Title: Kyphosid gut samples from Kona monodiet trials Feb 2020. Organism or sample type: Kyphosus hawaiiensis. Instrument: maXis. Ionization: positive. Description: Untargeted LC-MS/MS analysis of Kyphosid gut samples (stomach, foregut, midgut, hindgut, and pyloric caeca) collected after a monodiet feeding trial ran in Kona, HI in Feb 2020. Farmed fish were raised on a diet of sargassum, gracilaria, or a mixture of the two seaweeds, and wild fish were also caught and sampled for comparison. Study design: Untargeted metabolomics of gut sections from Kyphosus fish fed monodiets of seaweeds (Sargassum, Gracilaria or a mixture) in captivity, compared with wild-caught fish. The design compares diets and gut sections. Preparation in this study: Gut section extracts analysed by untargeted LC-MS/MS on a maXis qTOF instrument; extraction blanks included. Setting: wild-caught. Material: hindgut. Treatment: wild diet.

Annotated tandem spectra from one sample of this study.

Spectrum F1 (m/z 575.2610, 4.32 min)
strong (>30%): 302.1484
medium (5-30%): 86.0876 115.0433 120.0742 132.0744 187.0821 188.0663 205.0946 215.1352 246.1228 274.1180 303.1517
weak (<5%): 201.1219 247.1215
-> Ion formula C30H35N6O6+; adduct and structure open. Class: Polypeptides.
Fragment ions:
  187.0821 C6H11N4O3+
  188.0663 C6H10N3O4+
  246.1228 C13H16N3O2+
  274.1180 C14H16N3O3+

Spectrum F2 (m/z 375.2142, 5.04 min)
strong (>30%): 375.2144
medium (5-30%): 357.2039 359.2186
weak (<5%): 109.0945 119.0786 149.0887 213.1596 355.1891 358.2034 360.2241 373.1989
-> Likely formula C20H32O5 ([M+Na]+, ion C20H32NaO5+).
Possible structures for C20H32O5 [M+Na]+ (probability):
  Prostaglandin E2, CCCCCC(O)C=CC1C(O)CC(=O)C1CC=CCCCC(=O)O: 33%
  PGI2, CCCCCC(O)C=CC1C(O)CC2OC(=CCCCC(=O)O)CC21: 18%
  CC1(CC(=O)O)CCC2(O1)C(CO)=CCC1C(C)(C)C(O)CCC12C: 16%
  CC(C)C1C=C2C(O)CC3C(C)(C(=O)O)CCCC3(C)C2(O)C(O)C1: 9%
  Prostaglandin H2, CCCCCC(O)C=CC1C2CC(OO2)C1CC=CCCCC(=O)O: 4%
  other: 20%
Fragment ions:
  357.2039 C20H30NaO4+ (H2O lost)
  375.2144 C20H32NaO5+ precursor

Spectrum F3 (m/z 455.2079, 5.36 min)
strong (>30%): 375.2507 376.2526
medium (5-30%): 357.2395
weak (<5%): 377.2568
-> Likely formula C21H36O7S ([M+Na]+, ion C21H36NaO7S+).
Fragment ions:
  357.2395 C21H34NaO3+ (H2O4S lost)
  375.2507 C21H36NaO4+ (SO3 lost)

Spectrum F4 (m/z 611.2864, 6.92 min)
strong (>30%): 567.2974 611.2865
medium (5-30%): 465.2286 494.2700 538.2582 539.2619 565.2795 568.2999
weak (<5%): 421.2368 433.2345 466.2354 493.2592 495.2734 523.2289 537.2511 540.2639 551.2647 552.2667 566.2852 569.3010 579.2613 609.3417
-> Likely formula C35H38N4O6 ([M+H]+, ion C35H39N4O6+). Class: Tetrapyrroles and derivatives.
Fragment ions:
  433.2345 C23H33N2O6+
  465.2286 C29H29N4O2+
  494.2700 C33H36NO3+
  537.2511 C32H33N4O4+ (C3H6O2 lost)
  538.2582 C34H36NO5+ (CH3N3O lost)
  551.2647 C33H35N4O4+ (C2H4O2 lost)
  565.2795 C34H37N4O4+ (CH2O2 lost)
  567.2974 C34H39N4O4+ (CO2 lost)
  579.2613 C34H35N4O5+ (CH4O lost)
  611.2865 C35H39N4O6+ precursor

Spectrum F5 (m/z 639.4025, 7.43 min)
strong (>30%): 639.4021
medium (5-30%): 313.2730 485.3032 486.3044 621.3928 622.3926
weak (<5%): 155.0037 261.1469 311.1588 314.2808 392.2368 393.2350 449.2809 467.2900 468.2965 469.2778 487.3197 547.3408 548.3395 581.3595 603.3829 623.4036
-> Likely formula C40H56O5 ([M+Na]+, ion C40H56NaO5+). Class: Prenol lipids.
Possible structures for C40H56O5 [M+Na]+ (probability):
  Fucoxanthinol, CC(C=C=C1C(C)(C)CC(O)CC1(C)O)=CC=CC(C)=CC=CC=C(C)C=CC=C(C)C(=O)CC12OC1(C)CC(O)CC2(C)C: 29%
  Allenicmytiloxanthin, CC(C=C=C1C(C)(C)CC(O)CC1(C)O)=CC=CC(C)=CC=CC=C(C)C=CC=C(C)C(O)=CC(=O)C1(C)CC(O)CC1(C)C: 3%
  other: 68%
Fragment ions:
  261.1469 C14H22NaO3+
  313.2730 C19H37O3+
  449.2809 C31H38NaO+
  467.2900 C31H40NaO2+
  621.3928 C40H54NaO4+ (H2O lost)
  639.4021 C40H56NaO5+ precursor

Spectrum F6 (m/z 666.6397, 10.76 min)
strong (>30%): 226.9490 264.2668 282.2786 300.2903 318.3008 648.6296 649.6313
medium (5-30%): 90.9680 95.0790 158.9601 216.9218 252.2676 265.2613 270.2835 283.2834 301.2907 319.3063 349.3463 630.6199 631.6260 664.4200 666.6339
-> Likely formula C42H83NO4 ([M+H]+, ion C42H84NO4+). Class: Sphingolipids.
Fragment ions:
  252.2676 C17H34N+
  282.2786 C18H36NO+
  300.2903 C18H38NO2+
  318.3008 C18H40NO3+
  349.3463 C24H45O+
  630.6199 C42H80NO2+ (2 H2O lost)
  648.6296 C42H82NO3+ (H2O lost)
  666.6339 C42H84NO4+ precursor
